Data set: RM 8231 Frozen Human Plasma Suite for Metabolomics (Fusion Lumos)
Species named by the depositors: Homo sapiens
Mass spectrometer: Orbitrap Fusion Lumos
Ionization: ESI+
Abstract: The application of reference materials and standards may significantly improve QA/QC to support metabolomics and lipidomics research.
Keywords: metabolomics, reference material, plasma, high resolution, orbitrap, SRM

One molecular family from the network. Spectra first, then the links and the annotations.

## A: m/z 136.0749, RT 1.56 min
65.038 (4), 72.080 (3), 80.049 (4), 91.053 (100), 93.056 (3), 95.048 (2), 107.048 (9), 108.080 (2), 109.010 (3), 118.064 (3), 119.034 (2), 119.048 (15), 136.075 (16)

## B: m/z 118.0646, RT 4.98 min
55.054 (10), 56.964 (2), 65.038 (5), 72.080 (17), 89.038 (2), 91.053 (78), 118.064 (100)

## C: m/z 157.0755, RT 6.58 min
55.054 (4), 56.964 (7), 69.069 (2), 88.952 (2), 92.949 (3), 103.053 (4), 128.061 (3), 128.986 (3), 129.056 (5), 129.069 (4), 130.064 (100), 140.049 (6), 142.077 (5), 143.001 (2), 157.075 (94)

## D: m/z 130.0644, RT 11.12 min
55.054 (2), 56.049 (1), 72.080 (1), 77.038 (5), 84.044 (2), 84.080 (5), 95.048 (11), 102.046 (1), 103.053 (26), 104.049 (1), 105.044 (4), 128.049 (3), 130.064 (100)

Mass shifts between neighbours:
B to D: +12.000, +C
B to A: +18.010, +H2O
B to C: +39.011, +C2HN

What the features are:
D: Quinoline, C9H7N, [M+H]+, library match (level 2). SMILES c1ccc2ncccc2c1 The spectrum does not separate it from Isoquinoline (c1ccc2cnccc2c1). Class: Quinolines and derivatives.
B: Fragment formulas: 91.053 C7H7+, 65.038 C5H5+. Best ion formula, uncertain: C8H8N+. Confidence 0.68.
A: The ion is C8H10NO+. Class: Phenols.
C: The ion is C10H9N2+. Confidence 1.00.
